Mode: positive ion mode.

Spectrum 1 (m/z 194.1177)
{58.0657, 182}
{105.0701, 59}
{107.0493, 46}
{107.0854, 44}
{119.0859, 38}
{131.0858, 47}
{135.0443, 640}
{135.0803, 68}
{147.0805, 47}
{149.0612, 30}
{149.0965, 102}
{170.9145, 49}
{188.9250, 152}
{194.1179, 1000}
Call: Ion formula C11H16NO2+; adduct and structure open. Confidence 0.99. Elutes at 86 s.
Peak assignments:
194.1179 = C11H16NO2+ precursor
149.0965 = C10H13O+ (loss of CH3NO)
147.0805 = C10H11O+ (loss of CH5NO)
135.0803 = C9H11O+ (loss of C2H5NO)
135.0443 = C8H7O2+ (loss of C3H9N)
131.0858 = C10H11+ (loss of CH5NO2)
119.0859 = C9H11+ (loss of C2H5NO2)
107.0854 = C8H11+ (loss of C3H5NO2)
107.0493 = C7H7O+ (loss of C4H9NO)
105.0701 = C8H9+ (loss of C3H7NO2)

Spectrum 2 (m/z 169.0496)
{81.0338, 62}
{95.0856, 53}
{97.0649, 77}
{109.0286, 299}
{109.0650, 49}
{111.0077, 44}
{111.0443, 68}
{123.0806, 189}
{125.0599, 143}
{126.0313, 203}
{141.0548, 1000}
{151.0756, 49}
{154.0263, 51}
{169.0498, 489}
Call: C8H9O4+; most likely C8H8O4 as [M+H]+. No structure assigned. Confidence 0.96. Elutes at 82 s.
Possible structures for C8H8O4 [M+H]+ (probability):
2,6-Dimethoxyquinone, COC1=CC(=O)C=C(OC)C1=O (0.18)
2,5-Dimethoxy-1,4-benzoquinone, COC1=CC(=O)C(OC)=CC1=O (0.14)
4,5-dimethoxycyclohexa-3,5-diene-1,2-dione, COC1=CC(=O)C(=O)C=C1OC (0.05)
3,5-dimethoxycyclohexa-3,5-diene-1,2-dione, COC1=CC(=O)C(=O)C(OC)=C1 (0.04)
other (0.59)
Peak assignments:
169.0498 = C8H9O4+ precursor
141.0548 = C7H9O3+ (loss of CO)
126.0313 = C6H6O3+•
125.0599 = C7H9O2+ (loss of CO2)
111.0443 = C6H7O2+ (loss of C2H2O2)
111.0077 = C5H3O3+ (loss of C3H6O)
109.0286 = C6H5O2+ (loss of C2H4O2)
97.0649 = C6H9O+ (loss of C2O3)
81.0338 = C5H5O+ (loss of C3H4O3)

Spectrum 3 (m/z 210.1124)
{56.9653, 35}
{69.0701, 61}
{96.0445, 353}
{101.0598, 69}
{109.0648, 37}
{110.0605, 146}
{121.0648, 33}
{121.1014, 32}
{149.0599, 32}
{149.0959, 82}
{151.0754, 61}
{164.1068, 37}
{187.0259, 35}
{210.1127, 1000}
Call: Ion formula C11H16NO3+; adduct and structure open. Confidence 0.98. Elutes at 82 s.
Peak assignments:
210.1127 = C11H16NO3+ precursor
164.1068 = C10H14NO+ (loss of CH2O2)
151.0754 = C9H11O2+ (loss of C2H5NO)
149.0959 = C10H13O+ (loss of CH3NO2)
149.0599 = C9H9O2+ (loss of C2H7NO)
121.0648 = C8H9O+ (loss of C3H7NO2)
110.0605 = C6H8NO+
109.0648 = C7H9O+
101.0598 = C5H9O2+
96.0445 = C5H6NO+
69.0701 = C5H9+

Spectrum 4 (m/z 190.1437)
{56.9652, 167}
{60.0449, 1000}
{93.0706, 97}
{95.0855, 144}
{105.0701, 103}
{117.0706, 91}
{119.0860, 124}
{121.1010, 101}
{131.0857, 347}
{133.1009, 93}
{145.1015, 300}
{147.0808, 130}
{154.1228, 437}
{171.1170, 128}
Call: Ion formula C9H20NO3+; adduct and structure open. Confidence 0.97. Elutes at 92 s.
Peak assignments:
154.1228 = C9H16NO+ (loss of 2 H2O)
119.0860 = C9H11+ (loss of H9NO3)
105.0701 = C8H9+ (loss of CH11NO3)
95.0855 = C7H11+ (loss of C2H9NO3)
93.0706 = C7H9+ (loss of C2H11NO3)
60.0449 = C2H6NO+

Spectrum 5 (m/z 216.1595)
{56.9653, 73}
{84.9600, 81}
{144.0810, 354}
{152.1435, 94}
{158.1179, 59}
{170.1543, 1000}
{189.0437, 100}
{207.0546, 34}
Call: C11H22NO3+; most likely C11H21NO3 as [M+H]+. No structure assigned. Confidence 0.98. Elutes at 95 s.
Peak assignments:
170.1543 = C10H20NO+ (loss of CH2O2)
158.1179 = C8H16NO2+ (loss of C3H6O)
152.1435 = C10H18N+ (loss of CH2O2 + H2O)

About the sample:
Organism: Homo sapiens
Instrument: Q Exactive
Swab type: S3
Method: C18 RP-UHPLC Q Exactive positive
Material: feces
Extract: 90% methanol
Study: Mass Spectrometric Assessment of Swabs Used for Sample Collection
